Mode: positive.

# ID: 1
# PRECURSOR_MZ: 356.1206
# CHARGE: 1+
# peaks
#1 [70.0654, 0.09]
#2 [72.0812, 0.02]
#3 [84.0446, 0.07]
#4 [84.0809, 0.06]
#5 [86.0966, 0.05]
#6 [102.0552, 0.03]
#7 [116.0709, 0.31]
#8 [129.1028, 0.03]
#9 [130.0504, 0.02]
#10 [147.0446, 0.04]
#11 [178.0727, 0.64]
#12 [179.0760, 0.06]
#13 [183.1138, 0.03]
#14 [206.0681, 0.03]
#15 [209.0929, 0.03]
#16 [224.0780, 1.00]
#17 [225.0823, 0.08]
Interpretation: Likely formula C13H17N5O7 ([M+H]+, ion C13H18N5O7+). (p = 0.97). Eluted at 44 s.
Structure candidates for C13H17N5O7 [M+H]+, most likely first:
CC(Nc1nc(O)c2ncn(C3OC(CO)C(O)C3O)c2n1)C(=O)O (0.39)
CC(C(=O)O)C12N=CN(C3OC(CO)C(O)C3O)C1=NC(=N)NC2=O (0.04)
not listed (0.57)
Peak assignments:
224.0780 = C8H10N5O3+ (C5H8O4 lost)
178.0727 = C7H8N5O+ (C6H10O6 lost)
147.0446 = C9H7O2+
116.0709 = C5H10NO2+
86.0966 = C5H12N+
84.0809 = C5H10N+
84.0446 = C4H6NO+
70.0654 = C4H8N+

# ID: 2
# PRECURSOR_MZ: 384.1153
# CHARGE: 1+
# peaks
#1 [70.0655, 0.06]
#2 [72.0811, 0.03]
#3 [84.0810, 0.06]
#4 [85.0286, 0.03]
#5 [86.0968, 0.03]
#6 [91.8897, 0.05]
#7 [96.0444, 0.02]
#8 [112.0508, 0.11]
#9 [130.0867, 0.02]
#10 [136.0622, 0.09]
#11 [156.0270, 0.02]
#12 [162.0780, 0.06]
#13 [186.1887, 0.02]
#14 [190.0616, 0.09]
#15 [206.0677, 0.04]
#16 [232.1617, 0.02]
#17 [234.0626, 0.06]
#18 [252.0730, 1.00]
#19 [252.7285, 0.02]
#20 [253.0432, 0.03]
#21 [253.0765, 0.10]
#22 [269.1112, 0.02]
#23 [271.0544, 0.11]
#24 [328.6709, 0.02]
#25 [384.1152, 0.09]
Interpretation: C14H17N5O8, [M+H]+: S-N6-succinyladenosine or an isomer (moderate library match). O=C(O)CC(Nc1ncnc2c1ncn2C1OC(CO)C(O)C1O)C(=O)O. Eluted at 53 s.
Peak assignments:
384.1152 = precursor
252.0730 = C9H10N5O4+ (C5H8O4 lost)
206.0677 = C8H8N5O2+ (C6H10O6 lost)
162.0780 = C7H8N5+
136.0622 = C5H6N5+

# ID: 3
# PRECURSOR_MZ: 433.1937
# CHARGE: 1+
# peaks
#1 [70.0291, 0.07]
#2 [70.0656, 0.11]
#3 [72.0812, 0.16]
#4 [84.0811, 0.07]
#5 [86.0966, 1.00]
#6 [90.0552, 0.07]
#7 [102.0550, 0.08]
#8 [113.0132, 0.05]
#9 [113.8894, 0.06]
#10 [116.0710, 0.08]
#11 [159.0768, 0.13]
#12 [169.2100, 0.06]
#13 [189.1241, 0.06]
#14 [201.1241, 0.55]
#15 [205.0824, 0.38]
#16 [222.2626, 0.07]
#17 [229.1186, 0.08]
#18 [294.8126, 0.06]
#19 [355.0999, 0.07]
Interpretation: Likely formula C17H28N4O9 ([M+H]+, ion C17H29N4O9+). (p = 0.97). Eluted at 53 s.
Peak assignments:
229.1186 = C10H17N2O4+
205.0824 = C7H13N2O5+
201.1241 = C9H17N2O3+
189.1241 = C8H17N2O3+
159.0768 = C6H11N2O3+
116.0710 = C5H10NO2+
102.0550 = C4H8NO2+
90.0552 = C3H8NO2+
86.0966 = C5H12N+
84.0811 = C5H10N+
72.0812 = C4H10N+
70.0656 = C4H8N+
70.0291 = C3H4NO+

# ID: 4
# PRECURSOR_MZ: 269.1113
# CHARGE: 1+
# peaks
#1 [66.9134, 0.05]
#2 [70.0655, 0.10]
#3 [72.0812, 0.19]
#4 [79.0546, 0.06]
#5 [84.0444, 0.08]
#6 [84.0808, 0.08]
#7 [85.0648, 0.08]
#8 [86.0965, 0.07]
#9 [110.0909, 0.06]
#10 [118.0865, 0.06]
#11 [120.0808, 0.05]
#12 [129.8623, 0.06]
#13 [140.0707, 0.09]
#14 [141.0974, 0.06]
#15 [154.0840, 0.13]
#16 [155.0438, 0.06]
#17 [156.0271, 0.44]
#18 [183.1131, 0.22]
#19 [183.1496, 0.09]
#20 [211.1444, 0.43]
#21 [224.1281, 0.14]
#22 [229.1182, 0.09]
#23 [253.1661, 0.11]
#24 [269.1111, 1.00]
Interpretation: Likely formula C10H18N2O5 ([M+Na]+, ion C10H18N2NaO5+). This ion alone may not settle the call. (p = 0.92). Eluted at 55 s.
Peak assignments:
269.1111 = precursor
229.1182 = C10H17N2O4+ (HNaO lost)
183.1131 = C9H15N2O2+ (CH3NaO3 lost)
156.0271 = C4H7NNaO4+ (C6H11NO lost)
155.0438 = C4H8N2NaO3+ (C6H10O2 lost)
154.0840 = C6H13NNaO2+ (C4H5NO3 lost)
140.0707 = C7H10NO2+ (C3H8NNaO3 lost)
120.0808 = C8H10N+ (C2H8NNaO5 lost)
118.0865 = C5H12NO2+ (C5H6NNaO3 lost)
86.0965 = C5H12N+ (C5H6NNaO5 lost)
85.0648 = C5H9O+ (C5H9N2NaO4 lost)
84.0808 = C5H10N+ (C5H8NNaO5 lost)
84.0444 = C4H6NO+ (C6H12NNaO4 lost)
79.0546 = C6H7+ (C4H11N2NaO5 lost)
72.0812 = C4H10N+ (C6H8NNaO5 lost)
70.0655 = C4H8N+ (C6H10NNaO5 lost)

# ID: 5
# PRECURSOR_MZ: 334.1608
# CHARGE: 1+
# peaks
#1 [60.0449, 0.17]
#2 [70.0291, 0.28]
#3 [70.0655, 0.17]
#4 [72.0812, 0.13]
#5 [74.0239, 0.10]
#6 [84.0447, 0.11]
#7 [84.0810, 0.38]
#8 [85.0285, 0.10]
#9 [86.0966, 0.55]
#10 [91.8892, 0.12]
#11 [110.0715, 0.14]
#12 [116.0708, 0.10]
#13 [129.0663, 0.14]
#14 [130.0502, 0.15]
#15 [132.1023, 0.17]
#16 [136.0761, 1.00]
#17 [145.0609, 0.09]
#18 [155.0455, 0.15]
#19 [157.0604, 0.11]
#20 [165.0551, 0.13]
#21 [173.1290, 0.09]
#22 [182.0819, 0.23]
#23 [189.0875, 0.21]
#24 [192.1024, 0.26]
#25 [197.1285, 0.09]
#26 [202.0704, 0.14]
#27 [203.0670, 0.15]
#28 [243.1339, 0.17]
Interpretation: Likely formula C13H23N3O7 ([M+H]+, ion C13H24N3O7+). (p = 0.91). Eluted at 43 s.
Peak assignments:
243.1339 = C11H19N2O4+ (C2H5NO3 lost)
203.0670 = C7H11N2O5+ (C6H13NO2 lost)
202.0704 = C8H12NO5+ (C5H12N2O2 lost)
197.1285 = C10H17N2O2+ (C3H7NO5 lost)
192.1024 = C11H14NO2+ (C2H10N2O5 lost)
189.0875 = C7H13N2O4+ (C6H11NO3 lost)
182.0819 = C9H12NO3+ (C4H12N2O4 lost)
173.1290 = C8H17N2O2+ (C5H7NO5 lost)
165.0551 = C9H9O3+ (C4H15N3O4 lost)
157.0604 = C6H9N2O3+ (C7H15NO4 lost)
155.0455 = C6H7N2O3+ (C7H17NO4 lost)
145.0609 = C5H9N2O3+ (C8H15NO4 lost)
136.0761 = C8H10NO+ (C5H14N2O6 lost)
132.1023 = C6H14NO2+
130.0502 = C5H8NO3+
129.0663 = C5H9N2O2+
116.0708 = C5H10NO2+
110.0715 = C5H8N3+
86.0966 = C5H12N+
85.0285 = C4H5O2+
84.0810 = C5H10N+
84.0447 = C4H6NO+
74.0239 = C2H4NO2+
72.0812 = C4H10N+
70.0655 = C4H8N+
70.0291 = C3H4NO+
60.0449 = C2H6NO+

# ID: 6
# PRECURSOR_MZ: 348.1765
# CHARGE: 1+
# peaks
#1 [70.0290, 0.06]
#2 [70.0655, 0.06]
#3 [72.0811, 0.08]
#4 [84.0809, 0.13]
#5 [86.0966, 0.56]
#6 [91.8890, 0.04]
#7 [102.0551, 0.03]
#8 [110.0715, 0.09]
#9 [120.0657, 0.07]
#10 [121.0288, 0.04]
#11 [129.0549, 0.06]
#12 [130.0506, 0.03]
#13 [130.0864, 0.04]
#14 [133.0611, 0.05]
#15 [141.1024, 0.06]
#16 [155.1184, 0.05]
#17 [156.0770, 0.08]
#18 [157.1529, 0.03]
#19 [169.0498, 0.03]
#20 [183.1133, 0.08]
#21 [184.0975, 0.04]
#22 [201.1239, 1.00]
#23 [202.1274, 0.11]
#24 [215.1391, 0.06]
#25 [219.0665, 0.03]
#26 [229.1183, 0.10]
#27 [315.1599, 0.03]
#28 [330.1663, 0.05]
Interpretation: Likely formula C14H25N3O7 ([M+H]+, ion C14H26N3O7+). (p = 0.95). Eluted at 41 s.
Structure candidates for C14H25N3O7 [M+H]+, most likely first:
Asp-Leu-Thr, CC(C)CC(NC(=O)C(N)CC(=O)O)C(=O)NC(C(=O)O)C(C)O (0.19)
Asp-Ile-Thr, CCC(C)C(NC(=O)C(N)CC(=O)O)C(=O)NC(C(=O)O)C(C)O (0.13)
not listed (0.68)
Peak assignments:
330.1663 = C14H24N3O6+ (H2O lost)
229.1183 = C10H17N2O4+ (C4H9NO3 lost)
215.1391 = C10H19N2O3+ (C4H7NO4 lost)
201.1239 = C9H17N2O3+ (C5H9NO4 lost)
184.0975 = C9H14NO3+ (C5H12N2O4 lost)
183.1133 = C9H15N2O2+ (C5H11NO5 lost)
156.0770 = C6H10N3O2+ (C8H16O5 lost)
155.1184 = C8H15N2O+ (C6H11NO6 lost)
141.1024 = C7H13N2O+
133.0611 = C4H9N2O3+
130.0864 = C6H12NO2+
129.0549 = C6H9O3+
121.0288 = C7H5O2+
120.0657 = C4H10NO3+
110.0715 = C5H8N3+
86.0966 = C5H12N+
84.0809 = C5H10N+
72.0811 = C4H10N+
70.0655 = C4H8N+
70.0290 = C3H4NO+

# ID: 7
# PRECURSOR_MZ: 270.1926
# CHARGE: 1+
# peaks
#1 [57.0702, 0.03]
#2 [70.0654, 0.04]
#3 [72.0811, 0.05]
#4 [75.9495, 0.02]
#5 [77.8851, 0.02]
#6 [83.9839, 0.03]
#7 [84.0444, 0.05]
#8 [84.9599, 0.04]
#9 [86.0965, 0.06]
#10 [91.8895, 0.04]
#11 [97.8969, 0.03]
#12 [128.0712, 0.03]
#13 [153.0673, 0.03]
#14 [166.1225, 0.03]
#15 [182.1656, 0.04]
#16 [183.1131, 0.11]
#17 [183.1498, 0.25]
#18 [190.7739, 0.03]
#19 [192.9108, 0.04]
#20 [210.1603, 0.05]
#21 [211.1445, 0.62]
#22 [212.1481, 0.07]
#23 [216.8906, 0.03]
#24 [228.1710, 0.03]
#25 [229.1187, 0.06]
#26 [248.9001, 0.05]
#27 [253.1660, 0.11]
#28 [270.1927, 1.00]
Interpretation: Likely formula C12H23N5O2 ([M+H]+, ion C12H24N5O2+). (p = 0.92). Eluted at 59 s.
Structure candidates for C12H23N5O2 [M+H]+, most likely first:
cyclo(L-Leu-Arg), CC(C)CC1NC(=O)C(CCCNC(=N)N)NC1=O (0.36)
CCC(C)C1NC(=O)C(CCCNC(=N)N)NC1=O (in silico) (0.08)
not listed (0.56)
Peak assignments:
270.1927 = precursor
253.1660 = C12H21N4O2+ (NH3 lost)
228.1710 = C11H22N3O2+ (CH2N2 lost)
211.1445 = C11H19N2O2+ (CH5N3 lost)
210.1603 = C11H20N3O+ (CH4N2O lost)
183.1498 = C10H19N2O+ (C2H5N3O lost)
183.1131 = C9H15N2O2+ (C3H9N3 lost)
182.1656 = C10H20N3+ (C2H4N2O2 lost)
166.1225 = C10H16NO+ (C2H8N4O lost)
128.0712 = C6H10NO2+ (C6H14N4 lost)
86.0965 = C5H12N+ (C7H12N4O2 lost)
84.0444 = C4H6NO+ (C8H18N4O lost)
72.0811 = C4H10N+ (C8H14N4O2 lost)
70.0654 = C4H8N+
57.0702 = C4H9+

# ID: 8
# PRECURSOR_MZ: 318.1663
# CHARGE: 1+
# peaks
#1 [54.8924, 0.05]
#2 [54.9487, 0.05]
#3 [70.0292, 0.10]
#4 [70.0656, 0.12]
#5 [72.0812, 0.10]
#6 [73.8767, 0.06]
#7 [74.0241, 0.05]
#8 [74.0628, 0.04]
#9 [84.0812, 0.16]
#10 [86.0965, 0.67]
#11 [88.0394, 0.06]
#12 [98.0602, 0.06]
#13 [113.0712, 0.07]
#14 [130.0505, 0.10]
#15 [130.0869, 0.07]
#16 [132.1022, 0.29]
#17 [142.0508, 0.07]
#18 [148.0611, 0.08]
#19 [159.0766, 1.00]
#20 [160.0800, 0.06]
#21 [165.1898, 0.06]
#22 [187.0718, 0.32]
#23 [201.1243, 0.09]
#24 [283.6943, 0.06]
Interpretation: Likely formula C13H23N3O6 ([M+H]+, ion C13H24N3O6+). (p = 0.94). Eluted at 62 s.
Structure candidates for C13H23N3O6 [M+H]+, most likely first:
Asp-Ala-Leu, CC(C)CC(NC(=O)C(C)NC(=O)C(N)CC(=O)O)C(=O)O (0.17)
Asp-Ala-Ile, CCC(C)C(NC(=O)C(C)NC(=O)C(N)CC(=O)O)C(=O)O (0.11)
not listed (0.72)
Peak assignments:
201.1243 = C9H17N2O3+ (C4H7NO3 lost)
187.0718 = C7H11N2O4+ (C6H13NO2 lost)
159.0766 = C6H11N2O3+ (C7H13NO3 lost)
148.0611 = C5H10NO4+ (C8H14N2O2 lost)
142.0508 = C6H8NO3+ (C7H16N2O3 lost)
132.1022 = C6H14NO2+ (C7H10N2O4 lost)
130.0869 = C6H12NO2+ (C7H12N2O4 lost)
130.0505 = C5H8NO3+ (C8H16N2O3 lost)
113.0712 = C5H9N2O+
98.0602 = C5H8NO+
88.0394 = C3H6NO2+
86.0965 = C5H12N+
84.0812 = C5H10N+
74.0241 = C2H4NO2+
72.0812 = C4H10N+
70.0656 = C4H8N+
70.0292 = C3H4NO+

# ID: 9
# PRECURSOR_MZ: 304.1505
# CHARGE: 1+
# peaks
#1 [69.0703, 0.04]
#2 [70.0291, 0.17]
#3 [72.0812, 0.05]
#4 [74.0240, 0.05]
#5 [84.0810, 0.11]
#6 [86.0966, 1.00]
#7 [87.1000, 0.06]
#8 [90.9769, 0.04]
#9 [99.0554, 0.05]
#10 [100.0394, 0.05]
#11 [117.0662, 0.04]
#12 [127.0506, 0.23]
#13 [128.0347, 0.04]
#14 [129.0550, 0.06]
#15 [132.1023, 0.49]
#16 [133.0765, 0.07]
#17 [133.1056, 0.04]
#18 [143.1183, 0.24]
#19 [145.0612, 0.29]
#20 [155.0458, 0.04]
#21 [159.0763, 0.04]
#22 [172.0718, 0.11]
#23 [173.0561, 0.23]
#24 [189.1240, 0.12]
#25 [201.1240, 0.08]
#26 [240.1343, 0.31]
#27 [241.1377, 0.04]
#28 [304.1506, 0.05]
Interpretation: Likely formula C12H21N3O6 ([M+H]+, ion C12H22N3O6+). (p = 0.98). Eluted at 45 s.
Peak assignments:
304.1506 = precursor
240.1343 = C11H18N3O3+ (CH2O2 + H2O lost)
201.1240 = C9H17N2O3+ (C3H5NO3 lost)
189.1240 = C8H17N2O3+ (C4H5NO3 lost)
173.0561 = C6H9N2O4+ (C6H13NO2 lost)
172.0718 = C6H10N3O3+ (C6H12O3 lost)
159.0763 = C6H11N2O3+ (C6H11NO3 lost)
145.0612 = C5H9N2O3+ (C7H13NO3 lost)
143.1183 = C7H15N2O+ (C5H7NO5 lost)
133.0765 = C8H9N2+ (C4H13NO6 lost)
132.1023 = C6H14NO2+ (C6H8N2O4 lost)
128.0347 = C5H6NO3+ (C7H16N2O3 lost)
127.0506 = C5H7N2O2+ (C7H15NO4 lost)
117.0662 = C4H9N2O2+ (C8H13NO4 lost)
100.0394 = C4H6NO2+
99.0554 = C4H7N2O+
86.0966 = C5H12N+
84.0810 = C5H10N+
74.0240 = C2H4NO2+
72.0812 = C4H10N+
70.0291 = C3H4NO+
69.0703 = C5H9+

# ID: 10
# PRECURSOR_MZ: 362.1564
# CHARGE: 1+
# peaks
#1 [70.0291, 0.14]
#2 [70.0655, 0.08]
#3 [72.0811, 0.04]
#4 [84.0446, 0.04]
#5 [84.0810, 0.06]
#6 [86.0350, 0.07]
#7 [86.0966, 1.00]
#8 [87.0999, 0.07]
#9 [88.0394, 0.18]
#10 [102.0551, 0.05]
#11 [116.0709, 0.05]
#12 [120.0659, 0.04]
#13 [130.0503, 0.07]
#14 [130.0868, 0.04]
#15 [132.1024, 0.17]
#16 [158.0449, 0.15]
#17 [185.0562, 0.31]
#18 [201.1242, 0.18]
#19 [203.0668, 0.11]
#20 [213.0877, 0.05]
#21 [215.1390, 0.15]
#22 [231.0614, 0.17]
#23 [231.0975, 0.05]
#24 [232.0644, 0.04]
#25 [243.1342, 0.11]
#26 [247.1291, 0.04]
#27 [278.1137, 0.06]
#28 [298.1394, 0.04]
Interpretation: Likely formula C14H23N3O8 ([M+H]+, ion C14H24N3O8+). (p = 0.96). Eluted at 41 s.
Structure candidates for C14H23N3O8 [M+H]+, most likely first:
Asp-Asp-Ile, CCC(C)C(NC(=O)C(CC(=O)O)NC(=O)C(N)CC(=O)O)C(=O)O (0.12)
Asp-Asp-Leu, CC(C)CC(NC(=O)C(CC(=O)O)NC(=O)C(N)CC(=O)O)C(=O)O (0.11)
not listed (0.77)
Peak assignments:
298.1394 = C13H20N3O5+ (CH2O2 + H2O lost)
278.1137 = C13H16N3O4+ (CH8O4 lost)
243.1342 = C11H19N2O4+ (C3H5NO4 lost)
231.0975 = C9H15N2O5+ (C5H9NO3 lost)
231.0614 = C8H11N2O6+ (C6H13NO2 lost)
215.1390 = C10H19N2O3+ (C4H5NO5 lost)
213.0877 = C9H13N2O4+ (C5H11NO4 lost)
203.0668 = C7H11N2O5+ (C7H13NO3 lost)
201.1242 = C9H17N2O3+ (C5H7NO5 lost)
185.0562 = C7H9N2O4+ (C7H15NO4 lost)
158.0449 = C6H8NO4+
132.1024 = C6H14NO2+
130.0868 = C6H12NO2+
130.0503 = C5H8NO3+
116.0709 = C5H10NO2+
102.0551 = C4H8NO2+
88.0394 = C3H6NO2+
86.0966 = C5H12N+
84.0810 = C5H10N+
84.0446 = C4H6NO+
72.0811 = C4H10N+
70.0655 = C4H8N+
70.0291 = C3H4NO+

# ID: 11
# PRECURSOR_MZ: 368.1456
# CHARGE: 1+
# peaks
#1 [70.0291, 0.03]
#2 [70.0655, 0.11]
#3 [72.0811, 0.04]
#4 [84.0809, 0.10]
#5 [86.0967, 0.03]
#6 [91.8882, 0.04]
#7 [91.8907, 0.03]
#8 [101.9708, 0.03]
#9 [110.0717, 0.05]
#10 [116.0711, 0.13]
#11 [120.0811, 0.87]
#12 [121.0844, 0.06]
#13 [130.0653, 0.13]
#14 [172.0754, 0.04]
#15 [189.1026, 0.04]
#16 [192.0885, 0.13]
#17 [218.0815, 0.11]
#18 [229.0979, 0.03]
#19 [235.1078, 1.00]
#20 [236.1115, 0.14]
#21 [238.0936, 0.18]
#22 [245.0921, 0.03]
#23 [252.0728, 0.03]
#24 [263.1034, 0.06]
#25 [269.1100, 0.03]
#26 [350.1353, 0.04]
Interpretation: Likely formula C16H21N3O7 ([M+H]+, ion C16H22N3O7+). Likely class: Polypeptides. (p = 0.99). Eluted at 49 s.
Structure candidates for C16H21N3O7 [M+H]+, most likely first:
Asp-Phe-Ser, NC(CC(=O)O)C(=O)NC(Cc1ccccc1)C(=O)NC(CO)C(=O)O (0.43)
Phe-Asp-Ser, NC(Cc1ccccc1)C(=O)NC(CC(=O)O)C(=O)NC(CO)C(=O)O (0.05)
not listed (0.52)
Peak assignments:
263.1034 = C13H15N2O4+ (C3H7NO3 lost)
238.0936 = C8H16NO7+ (C8H6N2 lost)
235.1078 = C12H15N2O3+ (C4H7NO4 lost)
218.0815 = C12H12NO3+ (C4H10N2O4 lost)
172.0754 = C11H10NO+ (C5H12N2O6 lost)
130.0653 = C9H8N+
120.0811 = C8H10N+
116.0711 = C5H10NO2+
110.0717 = C5H8N3+
84.0809 = C5H10N+
70.0655 = C4H8N+

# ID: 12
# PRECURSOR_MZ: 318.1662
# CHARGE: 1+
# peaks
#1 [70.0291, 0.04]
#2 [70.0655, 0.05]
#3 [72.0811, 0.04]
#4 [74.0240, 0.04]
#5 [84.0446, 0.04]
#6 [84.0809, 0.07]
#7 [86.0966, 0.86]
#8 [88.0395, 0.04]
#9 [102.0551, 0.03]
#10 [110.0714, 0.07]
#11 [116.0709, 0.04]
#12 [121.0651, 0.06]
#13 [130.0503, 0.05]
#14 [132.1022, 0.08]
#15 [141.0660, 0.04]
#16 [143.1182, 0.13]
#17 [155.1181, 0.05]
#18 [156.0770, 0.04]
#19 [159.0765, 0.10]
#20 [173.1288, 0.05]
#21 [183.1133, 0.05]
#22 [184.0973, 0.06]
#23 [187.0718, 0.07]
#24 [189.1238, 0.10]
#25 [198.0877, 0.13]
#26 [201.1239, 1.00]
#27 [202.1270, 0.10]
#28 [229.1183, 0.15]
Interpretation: Likely formula C13H23N3O6 ([M+H]+, ion C13H24N3O6+). (p = 0.95). Eluted at 50 s.
Structure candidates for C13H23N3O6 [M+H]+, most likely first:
Asp-Ile-Ala, CCC(C)C(NC(=O)C(N)CC(=O)O)C(=O)NC(C)C(=O)O (0.15)
Leu-Asp-Ala, CC(C)CC(N)C(=O)NC(CC(=O)O)C(=O)NC(C)C(=O)O (0.09)
Asp-Leu-Ala, CC(C)CC(NC(=O)C(N)CC(=O)O)C(=O)NC(C)C(=O)O (0.07)
Ile-Asp-Ala, CCC(C)C(N)C(=O)NC(CC(=O)O)C(=O)NC(C)C(=O)O (0.04)
not listed (0.65)
Peak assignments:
229.1183 = C10H17N2O4+ (C3H7NO2 lost)
201.1239 = C9H17N2O3+ (C4H7NO3 lost)
198.0877 = C8H12N3O3+ (C5H12O3 lost)
189.1238 = C8H17N2O3+ (C5H7NO3 lost)
187.0718 = C7H11N2O4+ (C6H13NO2 lost)
184.0973 = C9H14NO3+ (C4H10N2O3 lost)
183.1133 = C9H15N2O2+ (C4H9NO4 lost)
173.1288 = C8H17N2O2+ (C5H7NO4 lost)
159.0765 = C6H11N2O3+ (C7H13NO3 lost)
155.1181 = C8H15N2O+ (C5H9NO5 lost)
143.1182 = C7H15N2O+ (C6H9NO5 lost)
132.1022 = C6H14NO2+ (C7H10N2O4 lost)
130.0503 = C5H8NO3+ (C8H16N2O3 lost)
121.0651 = C8H9O+ (C5H15N3O5 lost)
110.0714 = C5H8N3+
86.0966 = C5H12N+
84.0809 = C5H10N+
72.0811 = C4H10N+
70.0655 = C4H8N+

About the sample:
Organism or sample type: Mus musculus
Acquired on: Q Exactive
Sample: material: feces; treatment: mono-colonized with Paraprevotella xylaniphila
Data set: Mono-Colonized GF Reporter Mice
Tags: Germ-free, Mouse
Repository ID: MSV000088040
